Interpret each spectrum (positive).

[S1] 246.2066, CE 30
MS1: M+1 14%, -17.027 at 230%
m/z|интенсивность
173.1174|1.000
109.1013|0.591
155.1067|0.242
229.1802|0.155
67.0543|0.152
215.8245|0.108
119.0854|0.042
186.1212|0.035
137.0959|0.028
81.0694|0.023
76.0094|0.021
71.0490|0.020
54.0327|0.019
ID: Composition C13H28NO3+; not identified further. Observed at 55 s.
Annotated peaks: 67.0543: C5H7+; 109.1013: C8H13+; 119.0854: C9H11+; 173.1174: C9H17O3+ loss of C4H11N; 229.1802: C13H25O3+ loss of NH3

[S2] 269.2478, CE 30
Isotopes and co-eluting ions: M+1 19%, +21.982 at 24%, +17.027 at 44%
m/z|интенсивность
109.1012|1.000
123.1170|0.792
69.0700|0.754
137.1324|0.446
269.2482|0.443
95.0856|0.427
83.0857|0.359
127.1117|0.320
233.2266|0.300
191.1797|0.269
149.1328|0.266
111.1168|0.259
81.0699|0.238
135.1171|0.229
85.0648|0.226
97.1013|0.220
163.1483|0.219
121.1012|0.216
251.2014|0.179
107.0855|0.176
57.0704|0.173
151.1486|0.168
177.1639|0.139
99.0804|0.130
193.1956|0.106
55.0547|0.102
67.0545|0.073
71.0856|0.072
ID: Ion C17H33O2+, likely [M+H]+ of C17H32O2; structure open. Observed at 55 s.
Chance of each structure for C17H32O2 [M+H]+: CC(O)CC1C(C)(O)CCC2C(C)(C)CCCC21C: 0.16; not listed: 0.84
Annotated peaks: 55.0547: C4H7+; 57.0704: C4H9+; 67.0545: C5H7+; 69.0700: C5H9+; 71.0856: C5H11+; 81.0699: C6H9+; 83.0857: C6H11+; 85.0648: C5H9O+; 95.0856: C7H11+; 97.1013: C7H13+; 99.0804: C6H11O+; 107.0855: C8H11+; 109.1012: C8H13+; 111.1168: C8H15+; 121.1012: C9H13+; 123.1170: C9H15+; 127.1117: C8H15O+; 135.1171: C10H15+; 137.1324: C10H17+; 151.1486: C11H19+; 191.1797: C14H23+ loss of C3H10O2; 193.1956: C14H25+ loss of C3H8O2; 233.2266: C17H29+ loss of 2 H2O; 269.2482: C17H33O2+ (precursor)

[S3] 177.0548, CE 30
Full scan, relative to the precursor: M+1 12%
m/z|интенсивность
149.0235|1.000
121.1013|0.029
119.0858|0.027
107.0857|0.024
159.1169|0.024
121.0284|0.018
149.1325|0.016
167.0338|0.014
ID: Composition C10H9O3+; not identified further. Possibly formed in the source. Observed at 56 s.
Annotated peaks: 149.0235: C8H5O3+ loss of C2H4

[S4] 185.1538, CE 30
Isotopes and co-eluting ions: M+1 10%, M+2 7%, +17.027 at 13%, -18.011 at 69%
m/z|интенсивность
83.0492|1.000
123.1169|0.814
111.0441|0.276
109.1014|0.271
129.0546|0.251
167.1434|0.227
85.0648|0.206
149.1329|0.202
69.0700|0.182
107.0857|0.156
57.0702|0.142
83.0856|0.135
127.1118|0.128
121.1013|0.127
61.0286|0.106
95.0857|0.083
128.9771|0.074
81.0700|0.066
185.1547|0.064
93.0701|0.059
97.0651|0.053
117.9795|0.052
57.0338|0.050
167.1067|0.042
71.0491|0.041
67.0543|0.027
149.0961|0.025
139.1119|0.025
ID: Ion C11H21O2+, likely [M+H]+ of C11H20O2; structure open. Observed at 56 s.
Annotated peaks: 57.0338: C3H5O+; 57.0702: C4H9+; 61.0286: C2H5O2+; 69.0700: C5H9+; 71.0491: C4H7O+; 81.0700: C6H9+; 83.0492: C5H7O+; 83.0856: C6H11+; 85.0648: C5H9O+; 93.0701: C7H9+ loss of C4H12O2; 95.0857: C7H11+ loss of C4H10O2; 97.0651: C6H9O+ loss of C5H12O; 107.0857: C8H11+ loss of C3H10O2; 109.1014: C8H13+ loss of C3H8O2; 121.1013: C9H13+ loss of C2H8O2; 123.1169: C9H15+ loss of C2H6O2; 127.1118: C8H15O+ loss of C3H6O; 149.1329: C11H17+ loss of 2 H2O; 167.1434: C11H19O+ loss of H2O; 185.1547: C11H21O2+ (precursor)

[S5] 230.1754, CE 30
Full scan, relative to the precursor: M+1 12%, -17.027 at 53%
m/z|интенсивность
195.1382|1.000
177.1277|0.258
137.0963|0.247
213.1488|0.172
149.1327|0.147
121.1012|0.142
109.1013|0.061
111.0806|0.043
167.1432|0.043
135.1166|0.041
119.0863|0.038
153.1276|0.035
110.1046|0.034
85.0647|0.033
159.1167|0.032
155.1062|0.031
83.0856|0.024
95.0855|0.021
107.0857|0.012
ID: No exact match. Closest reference: 2-((1S)-1-Hydroxypentyl)-4-methoxy-2,3-dihydropyran-6-one, CCCCC(O)C1CC(OC)=CC(=O)O1 ([M+NH4]+ 232.1543), shifted by -1.9793 (+CH2 -O). That gives C12H20O3 ([M+NH4]+). The formula is firmer than the structure. Observed at 57 s.
Annotated peaks: 83.0856: C6H11+; 85.0647: C5H9O+; 95.0855: C7H11+; 107.0857: C8H11+; 109.1013: C8H13+; 111.0806: C7H11O+; 119.0863: C9H11+; 121.1012: C9H13+; 135.1166: C10H15+ loss of C2H9NO3; 137.0963: C9H13O+ loss of C3H11NO2; 149.1327: C11H17+ loss of CH7NO3; 153.1276: C10H17O+ loss of C2H7NO2; 155.1062: C9H15O2+ loss of C3H9NO; 167.1432: C11H19O+ loss of CH5NO2; 177.1277: C12H17O+ loss of 2 H2O + NH3; 195.1382: C12H19O2+ loss of H2O + NH3; 213.1488: C12H21O3+ loss of NH3

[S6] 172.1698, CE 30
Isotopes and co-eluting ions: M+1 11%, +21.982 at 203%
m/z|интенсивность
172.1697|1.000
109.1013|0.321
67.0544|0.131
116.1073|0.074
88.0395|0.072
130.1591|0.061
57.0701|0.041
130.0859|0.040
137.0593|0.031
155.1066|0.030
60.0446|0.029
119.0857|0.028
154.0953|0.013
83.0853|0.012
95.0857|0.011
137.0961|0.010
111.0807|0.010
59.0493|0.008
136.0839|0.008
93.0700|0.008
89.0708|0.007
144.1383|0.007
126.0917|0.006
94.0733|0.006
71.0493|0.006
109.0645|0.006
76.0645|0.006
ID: Ion C10H22NO+, likely [M+H]+ of C10H21NO; structure open. Observed at 59 s.
Annotated peaks: 57.0701: C4H9+; 60.0446: C2H6NO+; 67.0544: C5H7+; 109.1013: C8H13+ loss of C2H9NO; 116.1073: C6H14NO+ loss of C4H8; 130.1591: C8H20N+ loss of C2H2O; 172.1697: C10H22NO+ (precursor)

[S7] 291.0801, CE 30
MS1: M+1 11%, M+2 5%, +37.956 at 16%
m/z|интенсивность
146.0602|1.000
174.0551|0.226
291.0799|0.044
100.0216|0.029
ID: Ion C14H15N2O3S+, likely [M+H]+ of C14H14N2O3S; structure open. Observed at 61 s.
Annotated peaks: 146.0602: C9H8NO+; 174.0551: C10H8NO2+; 291.0799: C14H15N2O3S+ (precursor)

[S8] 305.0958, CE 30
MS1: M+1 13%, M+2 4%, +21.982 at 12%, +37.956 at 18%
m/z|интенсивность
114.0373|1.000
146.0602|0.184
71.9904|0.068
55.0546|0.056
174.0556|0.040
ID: Ion C15H17N2O3S+, likely [M+H]+ of C15H16N2O3S; structure open. Observed at 61 s.
Chance of each structure for C15H16N2O3S [M+H]+: O=C(Cc1c[nH]c2ccc(O)cc12)OCCCCN=C=S (in silico): 0.15; not listed: 0.85
Annotated peaks: 55.0546: C4H7+; 71.9904: C2H2NS+; 114.0373: C5H8NS+; 146.0602: C9H8NO+; 174.0556: C10H8NO2+

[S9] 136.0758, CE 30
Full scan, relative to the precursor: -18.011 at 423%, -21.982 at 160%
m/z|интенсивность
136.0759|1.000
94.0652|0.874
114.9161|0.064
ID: Composition C8H10NO+; not identified further. This ion alone may not settle the call. Observed at 62 s.
Annotated peaks: 94.0652: C6H8N+ loss of C2H2O; 136.0759: C8H10NO+ (precursor)

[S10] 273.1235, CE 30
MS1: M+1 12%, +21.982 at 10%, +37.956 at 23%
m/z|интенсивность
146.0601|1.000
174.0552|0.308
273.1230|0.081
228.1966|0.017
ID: Composition C15H17N2O3+; not identified further. Observed at 64 s.
Annotated peaks: 146.0601: C9H8NO+; 174.0552: C10H8NO2+ loss of C5H9NO; 273.1230: C15H17N2O3+ (precursor)

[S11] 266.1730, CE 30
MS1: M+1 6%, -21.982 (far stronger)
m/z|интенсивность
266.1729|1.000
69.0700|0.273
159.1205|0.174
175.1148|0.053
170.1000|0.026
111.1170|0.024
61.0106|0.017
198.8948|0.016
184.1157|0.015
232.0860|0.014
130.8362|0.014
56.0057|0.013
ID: Composition C13H25NNaO3+; not identified further. This ion alone may not settle the call. Observed at 78 s.
Annotated peaks: 69.0700: C5H9+; 111.1170: C8H15+; 266.1729: C13H25NNaO3+ (precursor)

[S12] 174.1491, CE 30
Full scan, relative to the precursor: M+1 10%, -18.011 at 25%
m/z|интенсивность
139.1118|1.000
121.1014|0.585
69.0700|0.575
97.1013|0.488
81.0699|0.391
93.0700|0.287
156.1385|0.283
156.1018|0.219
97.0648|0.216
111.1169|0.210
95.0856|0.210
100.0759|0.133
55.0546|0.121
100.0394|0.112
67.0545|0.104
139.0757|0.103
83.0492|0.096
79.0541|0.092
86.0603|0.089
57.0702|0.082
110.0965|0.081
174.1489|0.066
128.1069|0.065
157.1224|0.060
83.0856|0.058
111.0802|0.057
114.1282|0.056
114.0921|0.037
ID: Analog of Allyl hexanoate (C=CCOC(=O)CCCCC); mass difference +17.0265, +H3N. Ion formula C9H20NO2+. Most simply ammonia added, most simply the ammonium adduct of the same compound, position undetermined. Treat the relationship as a lead only. Observed at 80 s.
Annotated peaks: 55.0546: C4H7+; 57.0702: C4H9+; 67.0545: C5H7+; 69.0700: C5H9+; 79.0541: C6H7+ loss of C3H13NO2; 81.0699: C6H9+ loss of C3H11NO2; 83.0492: C5H7O+ loss of C4H13NO; 83.0856: C6H11+ loss of C3H9NO2; 86.0603: C4H8NO+ loss of C5H12O; 93.0700: C7H9+ loss of C2H11NO2; 95.0856: C7H11+ loss of C2H9NO2; 97.0648: C6H9O+ loss of C3H11NO; 97.1013: C7H13+ loss of C2H7NO2; 100.0759: C5H10NO+ loss of C4H10O; 110.0965: C7H12N+ loss of C2H8O2; 111.0802: C7H11O+ loss of C2H9NO; 111.1169: C8H15+ loss of CH5NO2; 114.0921: C6H12NO+ loss of C3H8O; 114.1282: C7H16N+ loss of C2H4O2; 121.1014: C9H13+ loss of 2 H2O + NH3; 128.1069: C7H14NO+ loss of C2H6O; 139.1118: C9H15O+ loss of H2O + NH3; 156.1385: C9H18NO+ loss of H2O; 157.1224: C9H17O2+ loss of NH3; 174.1489: C9H20NO2+ (precursor)

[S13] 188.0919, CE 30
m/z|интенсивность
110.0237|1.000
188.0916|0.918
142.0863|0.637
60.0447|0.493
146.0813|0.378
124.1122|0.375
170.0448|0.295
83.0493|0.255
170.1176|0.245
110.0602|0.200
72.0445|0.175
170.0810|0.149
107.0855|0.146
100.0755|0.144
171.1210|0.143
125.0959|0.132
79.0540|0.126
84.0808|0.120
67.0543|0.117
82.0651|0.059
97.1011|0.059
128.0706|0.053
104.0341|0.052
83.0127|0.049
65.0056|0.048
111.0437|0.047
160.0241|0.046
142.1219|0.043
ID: Composition C8H14NO4+; not identified further. Observed at 85 s.
Annotated peaks: 60.0447: C2H6NO+; 67.0543: C5H7+; 72.0445: C3H6NO+; 79.0540: C6H7+; 82.0651: C5H8N+; 83.0127: C4H3O2+; 83.0493: C5H7O+; 84.0808: C5H10N+; 97.1011: C7H13+ loss of CHNO4; 100.0755: C5H10NO+ loss of C3H4O3; 104.0341: C3H6NO3+ loss of C5H8O; 110.0237: C5H4NO2+ loss of C3H10O2; 110.0602: C6H8NO+ loss of C2H6O3; 111.0437: C6H7O2+ loss of C2H7NO2; 128.0706: C6H10NO2+ loss of C2H4O2; 142.0863: C7H12NO2+ loss of CH2O2; 146.0813: C6H12NO3+ loss of C2H2O; 170.0810: C8H12NO3+ loss of H2O; 188.0916: C8H14NO4+ (precursor)

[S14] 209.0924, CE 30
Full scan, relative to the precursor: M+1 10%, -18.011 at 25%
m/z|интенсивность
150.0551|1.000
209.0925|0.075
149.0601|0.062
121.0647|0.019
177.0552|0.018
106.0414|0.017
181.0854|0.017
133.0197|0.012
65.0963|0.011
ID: Best ion formula, uncertain: C10H13N2O3+. Observed at 94 s.
Annotated peaks: 149.0601: C9H9O2+ loss of CH4N2O; 150.0551: C8H8NO2+ loss of C2H5NO; 209.0925: C10H13N2O3+ (precursor)

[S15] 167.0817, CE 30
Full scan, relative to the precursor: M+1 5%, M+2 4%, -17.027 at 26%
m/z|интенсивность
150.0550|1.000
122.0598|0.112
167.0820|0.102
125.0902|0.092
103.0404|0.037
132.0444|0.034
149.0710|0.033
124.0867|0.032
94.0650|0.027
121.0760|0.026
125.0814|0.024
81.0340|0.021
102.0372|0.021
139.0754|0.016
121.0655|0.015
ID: Ion C8H11N2O2+, likely [M+H]+ of C8H10N2O2; structure open. Observed at 94 s.
Annotated peaks: 122.0598: C7H8NO+ loss of CH3NO; 150.0550: C8H8NO2+ loss of NH3; 167.0820: C8H11N2O2+ (precursor)

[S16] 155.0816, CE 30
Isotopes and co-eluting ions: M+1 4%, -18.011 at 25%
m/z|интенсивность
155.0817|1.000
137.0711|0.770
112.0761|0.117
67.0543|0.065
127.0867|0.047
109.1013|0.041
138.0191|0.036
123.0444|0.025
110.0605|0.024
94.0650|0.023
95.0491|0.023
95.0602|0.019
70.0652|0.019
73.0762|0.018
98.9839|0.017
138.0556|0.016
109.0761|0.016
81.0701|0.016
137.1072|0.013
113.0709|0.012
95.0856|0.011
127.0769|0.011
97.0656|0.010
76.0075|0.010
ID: Ion C7H11N2O2+, likely [M+H]+ of C7H10N2O2; structure open. Observed at 104 s.
Annotated peaks: 67.0543: C5H7+ loss of C2H4N2O2; 112.0761: C6H10NO+ loss of HNCO; 127.0867: C6H11N2O+ loss of CO; 137.0711: C7H9N2O+ loss of H2O; 155.0817: C7H11N2O2+ (precursor)

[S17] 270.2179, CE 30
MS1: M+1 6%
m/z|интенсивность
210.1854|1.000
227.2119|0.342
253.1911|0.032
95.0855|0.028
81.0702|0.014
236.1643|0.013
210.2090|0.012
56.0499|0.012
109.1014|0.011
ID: Ion C14H28N3O2+, likely [M+H]+ of C14H27N3O2; structure open. Observed at 105 s.
Annotated peaks: 210.1854: C13H24NO+ loss of CH4N2O; 227.2119: C13H27N2O+ loss of HNCO

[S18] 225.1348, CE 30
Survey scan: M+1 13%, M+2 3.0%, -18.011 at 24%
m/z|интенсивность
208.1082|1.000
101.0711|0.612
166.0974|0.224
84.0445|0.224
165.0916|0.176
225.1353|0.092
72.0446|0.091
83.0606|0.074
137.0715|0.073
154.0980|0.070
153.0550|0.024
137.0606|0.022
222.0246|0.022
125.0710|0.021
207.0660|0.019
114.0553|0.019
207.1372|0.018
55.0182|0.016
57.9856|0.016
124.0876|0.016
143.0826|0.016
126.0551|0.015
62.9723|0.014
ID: Ion C10H17N4O2+, likely [M+H]+ of C10H16N4O2; structure open. Observed at 107 s.
Annotated peaks: 72.0446: C3H6NO+; 83.0606: C4H7N2+; 84.0445: C4H6NO+; 101.0711: C4H9N2O+; 137.0715: C7H9N2O+ loss of C3H8N2O; 154.0980: C7H12N3O+ loss of C3H5NO; 166.0974: C8H12N3O+ loss of C2H5NO; 208.1082: C10H14N3O2+ loss of NH3; 225.1353: C10H17N4O2+ (precursor)

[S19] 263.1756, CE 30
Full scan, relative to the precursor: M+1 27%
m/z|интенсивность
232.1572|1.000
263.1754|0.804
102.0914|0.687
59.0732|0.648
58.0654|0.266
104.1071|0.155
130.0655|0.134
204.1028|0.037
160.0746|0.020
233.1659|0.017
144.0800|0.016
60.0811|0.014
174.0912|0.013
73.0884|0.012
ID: Composition C15H23N2O2+; not identified further. Class: Indoles and derivatives. Observed at 118 s.
Annotated peaks: 58.0654: C3H8N+; 102.0914: C5H12NO+; 104.1071: C5H14NO+; 130.0655: C9H8N+; 232.1572: C14H20N2O+•; 263.1754: C15H23N2O2+ (precursor)

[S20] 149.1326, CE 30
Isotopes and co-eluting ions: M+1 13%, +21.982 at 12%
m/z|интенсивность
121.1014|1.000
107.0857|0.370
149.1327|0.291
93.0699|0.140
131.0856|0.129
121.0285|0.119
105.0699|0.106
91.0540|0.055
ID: Composition C11H17+; not identified further. Observed at 132 s.
Annotated peaks: 91.0540: C7H7+ loss of C4H10; 93.0699: C7H9+ loss of C4H8; 105.0699: C8H9+ loss of C3H8; 107.0857: C8H11+ loss of C3H6; 121.1014: C9H13+ loss of C2H4; 149.1327: C11H17+ (precursor)

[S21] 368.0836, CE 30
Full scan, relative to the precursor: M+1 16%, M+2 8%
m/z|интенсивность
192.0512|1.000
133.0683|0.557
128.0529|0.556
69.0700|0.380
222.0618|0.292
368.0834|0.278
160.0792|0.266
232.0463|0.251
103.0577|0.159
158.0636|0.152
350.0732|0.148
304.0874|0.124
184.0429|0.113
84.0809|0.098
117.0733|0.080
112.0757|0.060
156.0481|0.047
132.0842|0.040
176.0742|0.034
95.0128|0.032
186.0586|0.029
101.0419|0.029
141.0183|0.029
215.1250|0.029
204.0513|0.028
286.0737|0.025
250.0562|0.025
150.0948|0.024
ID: Best ion formula, uncertain: C13H22NO7S2+. Observed at 145 s.
Annotated peaks: 69.0700: C5H9+; 84.0809: C5H10N+; 103.0577: C5H11S+; 112.0757: C6H10NO+; 117.0733: C6H13S+; 128.0529: C6H10NS+; 133.0683: C6H13OS+; 156.0481: C7H10NOS+; 158.0636: C7H12NOS+; 160.0792: C7H14NOS+; 184.0429: C8H10NO2S+; 192.0512: C7H14NOS2+; 350.0732: C13H20NO6S2+ loss of H2O; 368.0834: C13H22NO7S2+ (precursor)

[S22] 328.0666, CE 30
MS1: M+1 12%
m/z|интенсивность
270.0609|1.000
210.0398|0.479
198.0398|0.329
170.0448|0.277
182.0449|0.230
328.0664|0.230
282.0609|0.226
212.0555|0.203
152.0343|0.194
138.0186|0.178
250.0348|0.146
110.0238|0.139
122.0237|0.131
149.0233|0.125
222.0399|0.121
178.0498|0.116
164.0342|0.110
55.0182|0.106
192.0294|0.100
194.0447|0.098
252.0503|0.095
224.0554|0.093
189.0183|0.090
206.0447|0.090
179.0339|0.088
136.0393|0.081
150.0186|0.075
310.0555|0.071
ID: Composition C13H14NO9+; not identified further. Observed at 147 s.
Annotated peaks: 55.0182: C3H3O+; 110.0238: C5H4NO2+; 122.0237: C6H4NO2+; 136.0393: C7H6NO2+; 138.0186: C6H4NO3+; 149.0233: C8H5O3+; 150.0186: C7H4NO3+; 152.0343: C7H6NO3+; 164.0342: C8H6NO3+; 170.0448: C7H8NO4+; 178.0498: C9H8NO3+; 179.0339: C9H7O4+; 182.0449: C8H8NO4+; 192.0294: C9H6NO4+; 194.0447: C9H8NO4+; 198.0398: C8H8NO5+; 206.0447: C10H8NO4+; 210.0398: C9H8NO5+; 212.0555: C9H10NO5+; 222.0399: C10H8NO5+; 224.0554: C10H10NO5+; 250.0348: C11H8NO6+ loss of C2H6O3; 252.0503: C11H10NO6+ loss of C2H4O3; 270.0609: C11H12NO7+ loss of C2H2O2; 282.0609: C12H12NO7+ loss of CH2O2; 310.0555: C13H12NO8+ loss of H2O; 328.0664: C13H14NO9+ (precursor)

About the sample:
Organism: Arabidopsis thaliana
Mass spectrometer: Thermo Q Exactive HF hybrid Orbitrap
This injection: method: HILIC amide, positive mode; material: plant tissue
Dataset: Arabidopsis Nit1 knockout metabolomics
Repository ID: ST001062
